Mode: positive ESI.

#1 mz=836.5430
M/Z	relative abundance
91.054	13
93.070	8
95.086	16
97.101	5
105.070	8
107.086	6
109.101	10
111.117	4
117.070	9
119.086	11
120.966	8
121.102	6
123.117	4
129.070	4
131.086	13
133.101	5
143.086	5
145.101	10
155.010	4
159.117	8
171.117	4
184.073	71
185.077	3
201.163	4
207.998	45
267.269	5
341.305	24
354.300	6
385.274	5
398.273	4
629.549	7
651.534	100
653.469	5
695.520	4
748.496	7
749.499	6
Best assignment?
[M+H]+ of PS 40:6, C46H78NO10P (rule-based lipid annotation). RT 33.9 min.
Fragment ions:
- m/z 91.054 C7H7+
- m/z 93.070 C7H9+
- m/z 95.086 C7H11+
- m/z 97.101 C7H13+
- m/z 105.070 C8H9+
- m/z 107.086 C8H11+
- m/z 109.101 C8H13+
- m/z 117.070 C9H9+
- m/z 119.086 C9H11+
- m/z 121.102 C9H13+
- m/z 123.117 C9H15+
- m/z 131.086 C10H11+
- m/z 133.101 C10H13+
- m/z 143.086 C11H11+
- m/z 145.101 C11H13+
- m/z 159.117 C12H15+
- m/z 267.269 C18H35O+
- m/z 341.305 C21H41O3+
- m/z 354.300 C21H40NO3+
- m/z 629.549 C41H73O4+
- m/z 653.469 C41H66O4P+

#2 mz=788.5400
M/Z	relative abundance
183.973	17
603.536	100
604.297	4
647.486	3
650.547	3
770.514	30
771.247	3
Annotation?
Level 3: PS 36:2 | C42H78NO10P | [M+H]+. Sum composition; the individual chains are not resolved. RT 29.0 min.
Fragment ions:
- m/z 603.536 C39H71O4+

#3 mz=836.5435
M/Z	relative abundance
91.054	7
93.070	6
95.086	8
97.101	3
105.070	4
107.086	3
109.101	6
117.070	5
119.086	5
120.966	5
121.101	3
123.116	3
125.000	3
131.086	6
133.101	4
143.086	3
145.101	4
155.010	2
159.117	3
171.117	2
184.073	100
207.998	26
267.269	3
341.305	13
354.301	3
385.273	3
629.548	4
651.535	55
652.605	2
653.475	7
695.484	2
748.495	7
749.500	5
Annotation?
Level 3: PS 40:6 | C46H78NO10P | [M+H]+. RT 27.4 min.
Fragment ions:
- m/z 91.054 C7H7+
- m/z 93.070 C7H9+
- m/z 95.086 C7H11+
- m/z 109.101 C8H13+
- m/z 117.070 C9H9+
- m/z 119.086 C9H11+
- m/z 131.086 C10H11+
- m/z 145.101 C11H13+
- m/z 341.305 C21H41O3+
- m/z 748.495 C42H71NO8P+ loss of C4H8O2

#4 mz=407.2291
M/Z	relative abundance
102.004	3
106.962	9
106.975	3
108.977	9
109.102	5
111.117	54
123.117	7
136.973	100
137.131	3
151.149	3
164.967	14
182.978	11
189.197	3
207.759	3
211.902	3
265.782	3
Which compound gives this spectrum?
Ion C20H39O4S2+, likely [M+H]+ of C20H38O4S2; structure open. (p = 0.95). RT 27.9 min.
Fragment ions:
- m/z 106.962 C2H3OS2+
- m/z 108.977 C2H5OS2+
- m/z 109.102 C8H13+
- m/z 111.117 C8H15+
- m/z 123.117 C9H15+
- m/z 136.973 C3H5O2S2+
- m/z 164.967 C4H5O3S2+
- m/z 182.978 C4H7O4S2+
Ranked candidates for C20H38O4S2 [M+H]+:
- CCCCC(CC)COC(=O)CSSCC(=O)OCC(CC)CCCC: 0.13
- CC(C)CCCCCOC(=O)CSSCC(=O)OCCCCCC(C)C: 0.12
- octyl 2-[(2-octoxy-2-oxoethyl)disulfanyl]acetate, CCCCCCCCOC(=O)CSSCC(=O)OCCCCCCCC: 0.06
- other: 0.69

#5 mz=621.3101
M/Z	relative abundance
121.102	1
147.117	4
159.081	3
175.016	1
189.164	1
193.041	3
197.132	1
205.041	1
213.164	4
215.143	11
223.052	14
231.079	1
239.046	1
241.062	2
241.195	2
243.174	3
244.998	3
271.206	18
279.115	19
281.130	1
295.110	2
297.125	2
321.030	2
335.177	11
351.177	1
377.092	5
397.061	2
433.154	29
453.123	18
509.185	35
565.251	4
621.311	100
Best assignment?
Ion C33H51O7P2+, likely [M+H]+ of C33H50O7P2; structure open. Class: Benzene and substituted derivatives. (p = 0.96). RT 34.4 min.
Fragment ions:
- m/z 147.117 C11H15+
- m/z 159.081 C11H11O+
- m/z 189.164 C14H21+
- m/z 213.164 C16H21+
- m/z 215.143 C15H19O+
- m/z 223.052 C11H12O3P+
- m/z 241.062 C11H14O4P+
- m/z 241.195 C18H25+
- m/z 243.174 C17H23O+
- m/z 244.998 C5H11O7P2+
- m/z 271.206 C19H27O+
- m/z 279.115 C15H20O3P+
- m/z 295.110 C15H20O4P+
- m/z 297.125 C15H22O4P+
- m/z 335.177 C19H28O3P+
- m/z 377.092 C15H23O7P2+
- m/z 397.061 C17H19O7P2+
- m/z 433.154 C19H31O7P2+
- m/z 453.123 C21H27O7P2+
- m/z 509.185 C25H35O7P2+
- m/z 565.251 C29H43O7P2+ loss of C4H8
- m/z 621.311 C33H51O7P2+ precursor
Ranked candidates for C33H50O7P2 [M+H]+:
- CC(C)(C)c1ccc(OP2OCC3(CO2)COP(=O)(Oc2ccc(C(C)(C)C)cc2C(C)(C)C)OC3)c(C(C)(C)C)c1: 0.30
- CC(C)(C)c1ccc(OP2(=O)OCC3(CO2)COP(=O)(c2ccc(C(C)(C)C)cc2C(C)(C)C)OC3)c(C(C)(C)C)c1 (in silico): 0.04
- other: 0.66

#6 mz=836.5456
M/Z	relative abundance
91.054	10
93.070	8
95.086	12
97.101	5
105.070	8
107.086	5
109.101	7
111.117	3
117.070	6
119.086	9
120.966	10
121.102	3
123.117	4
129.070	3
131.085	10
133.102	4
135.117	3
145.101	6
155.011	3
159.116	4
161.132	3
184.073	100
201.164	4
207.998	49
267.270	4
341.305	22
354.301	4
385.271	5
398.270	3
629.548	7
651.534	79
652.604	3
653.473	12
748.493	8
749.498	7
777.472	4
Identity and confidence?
Fragments are those of a phosphatidylserine. Mass fits PS 40:6, C46H78NO10P, as [M+H]+. RT 28.5 min.
Fragment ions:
- m/z 91.054 C7H7+
- m/z 93.070 C7H9+
- m/z 95.086 C7H11+
- m/z 97.101 C7H13+
- m/z 105.070 C8H9+
- m/z 107.086 C8H11+
- m/z 109.101 C8H13+
- m/z 117.070 C9H9+
- m/z 119.086 C9H11+
- m/z 123.117 C9H15+
- m/z 131.085 C10H11+
- m/z 133.102 C10H13+
- m/z 145.101 C11H13+
- m/z 341.305 C21H41O3+
- m/z 354.301 C21H40NO3+
- m/z 385.271 C18H42O6P+
- m/z 629.548 C41H73O4+
- m/z 748.493 C42H71NO8P+ loss of C4H8O2

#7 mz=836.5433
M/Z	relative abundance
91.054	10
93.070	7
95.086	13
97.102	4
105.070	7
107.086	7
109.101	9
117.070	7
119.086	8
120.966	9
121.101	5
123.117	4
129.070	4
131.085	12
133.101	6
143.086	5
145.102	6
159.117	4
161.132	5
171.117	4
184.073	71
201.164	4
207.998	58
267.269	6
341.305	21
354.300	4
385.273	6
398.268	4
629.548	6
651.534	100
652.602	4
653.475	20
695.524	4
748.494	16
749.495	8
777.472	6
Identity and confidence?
PS 40:6, C46H78NO10P, [M+H]+; phosphatidylserine by its class-specific fragments. RT 31.8 min.
Fragment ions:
- m/z 91.054 C7H7+
- m/z 93.070 C7H9+
- m/z 95.086 C7H11+
- m/z 97.102 C7H13+
- m/z 105.070 C8H9+
- m/z 107.086 C8H11+
- m/z 109.101 C8H13+
- m/z 117.070 C9H9+
- m/z 119.086 C9H11+
- m/z 121.101 C9H13+
- m/z 123.117 C9H15+
- m/z 131.085 C10H11+
- m/z 133.101 C10H13+
- m/z 143.086 C11H11+
- m/z 145.102 C11H13+
- m/z 159.117 C12H15+
- m/z 161.132 C12H17+
- m/z 201.164 C15H21+
- m/z 267.269 C18H35O+
- m/z 341.305 C21H41O3+
- m/z 354.300 C21H40NO3+
- m/z 629.548 C41H73O4+
- m/z 652.602 C44H78NO2+
- m/z 695.524 C44H71O6+
- m/z 748.494 C42H71NO8P+ loss of C4H8O2
- m/z 777.472 C43H70O10P+ loss of C3H9N

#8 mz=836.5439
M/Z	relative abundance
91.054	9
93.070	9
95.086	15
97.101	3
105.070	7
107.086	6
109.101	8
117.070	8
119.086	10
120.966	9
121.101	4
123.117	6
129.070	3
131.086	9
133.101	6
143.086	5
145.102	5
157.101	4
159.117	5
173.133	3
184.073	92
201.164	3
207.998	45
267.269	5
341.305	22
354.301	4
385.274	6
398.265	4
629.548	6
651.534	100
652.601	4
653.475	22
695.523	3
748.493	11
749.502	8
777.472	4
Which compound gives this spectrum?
Level 3: PS 40:6 | C46H78NO10P | [M+H]+. RT 29.7 min.
Fragment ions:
- m/z 91.054 C7H7+
- m/z 93.070 C7H9+
- m/z 95.086 C7H11+
- m/z 105.070 C8H9+
- m/z 107.086 C8H11+
- m/z 109.101 C8H13+
- m/z 117.070 C9H9+
- m/z 119.086 C9H11+
- m/z 123.117 C9H15+
- m/z 131.086 C10H11+
- m/z 133.101 C10H13+
- m/z 143.086 C11H11+
- m/z 145.102 C11H13+
- m/z 159.117 C12H15+
- m/z 267.269 C18H35O+
- m/z 341.305 C21H41O3+
- m/z 385.274 C25H37O3+
- m/z 629.548 C41H73O4+
- m/z 748.493 C42H71NO8P+ loss of C4H8O2

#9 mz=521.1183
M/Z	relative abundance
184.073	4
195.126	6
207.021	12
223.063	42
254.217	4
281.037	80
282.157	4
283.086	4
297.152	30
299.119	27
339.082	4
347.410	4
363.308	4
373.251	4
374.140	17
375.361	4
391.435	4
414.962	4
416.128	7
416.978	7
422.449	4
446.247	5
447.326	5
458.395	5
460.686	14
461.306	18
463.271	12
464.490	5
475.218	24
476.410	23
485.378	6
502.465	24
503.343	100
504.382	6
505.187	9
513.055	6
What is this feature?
Not annotated. RT 29.5 min.

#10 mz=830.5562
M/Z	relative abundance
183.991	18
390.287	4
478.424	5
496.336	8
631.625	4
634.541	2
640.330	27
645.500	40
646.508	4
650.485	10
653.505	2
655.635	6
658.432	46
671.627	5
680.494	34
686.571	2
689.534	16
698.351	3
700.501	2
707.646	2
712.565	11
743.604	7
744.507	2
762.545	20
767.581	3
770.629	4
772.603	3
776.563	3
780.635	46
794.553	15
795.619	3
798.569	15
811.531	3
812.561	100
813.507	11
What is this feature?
Unknown. RT 28.2 min.

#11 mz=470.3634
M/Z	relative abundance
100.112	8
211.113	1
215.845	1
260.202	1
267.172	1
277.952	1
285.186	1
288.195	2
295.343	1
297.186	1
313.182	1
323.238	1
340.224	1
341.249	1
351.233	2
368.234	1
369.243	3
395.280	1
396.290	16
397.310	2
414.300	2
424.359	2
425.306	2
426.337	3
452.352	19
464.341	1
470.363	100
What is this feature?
The ion is C30H48NO3+. (p = 0.92). RT 30.8 min.
Fragment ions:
- m/z 100.112 C6H14N+
- m/z 288.195 C18H26NO2+
- m/z 297.186 C20H25O2+
- m/z 341.249 C23H33O2+
- m/z 369.243 C24H33O3+
- m/z 396.290 C26H38NO2+ loss of C4H10O
- m/z 397.310 C27H41O2+ loss of C3H7NO
- m/z 414.300 C26H40NO3+ loss of C4H8
- m/z 424.359 C29H46NO+ loss of CH2O2
- m/z 425.306 C28H41O3+ loss of C2H7N
- m/z 426.337 C28H44NO2+ loss of C2H4O
- m/z 452.352 C30H46NO2+ loss of H2O
- m/z 470.363 C30H48NO3+ precursor

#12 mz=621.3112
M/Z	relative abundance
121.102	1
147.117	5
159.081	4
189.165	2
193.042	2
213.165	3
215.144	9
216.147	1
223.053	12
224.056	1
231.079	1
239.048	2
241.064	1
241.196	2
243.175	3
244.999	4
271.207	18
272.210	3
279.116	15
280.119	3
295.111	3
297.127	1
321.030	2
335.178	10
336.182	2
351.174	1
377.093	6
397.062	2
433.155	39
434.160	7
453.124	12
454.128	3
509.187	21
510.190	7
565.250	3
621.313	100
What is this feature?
Ion C33H51O7P2+, likely [M+H]+ of C33H50O7P2; structure open. Class: Benzene and substituted derivatives. (p = 0.94). RT 33.4 min.
Fragment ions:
- m/z 147.117 C11H15+
- m/z 159.081 C11H11O+
- m/z 189.165 C14H21+
- m/z 213.165 C16H21+
- m/z 215.144 C15H19O+
- m/z 223.053 C11H12O3P+
- m/z 239.048 C11H12O4P+
- m/z 241.196 C18H25+
- m/z 243.175 C17H23O+
- m/z 244.999 C5H11O7P2+
- m/z 271.207 C19H27O+
- m/z 377.093 C15H23O7P2+
- m/z 397.062 C17H19O7P2+
- m/z 433.155 C19H31O7P2+
- m/z 453.124 C21H27O7P2+
- m/z 509.187 C25H35O7P2+
- m/z 565.250 C29H43O7P2+ loss of C4H8
- m/z 621.313 C33H51O7P2+ precursor
Ranked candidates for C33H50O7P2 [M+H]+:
- CC(C)(C)c1ccc(OP2OCC3(CO2)COP(=O)(Oc2ccc(C(C)(C)C)cc2C(C)(C)C)OC3)c(C(C)(C)C)c1: 0.30
- CC(C)(C)c1ccc(OP2(=O)OCC3(CO2)COP(=O)(c2ccc(C(C)(C)C)cc2C(C)(C)C)OC3)c(C(C)(C)C)c1 (in silico): 0.04
- other: 0.66

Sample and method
Organism: Mus musculus
Acquired on: LTQ Orbitrap Velos
Material: lung
Method: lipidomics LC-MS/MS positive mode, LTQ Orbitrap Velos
Time: 1 days
Study: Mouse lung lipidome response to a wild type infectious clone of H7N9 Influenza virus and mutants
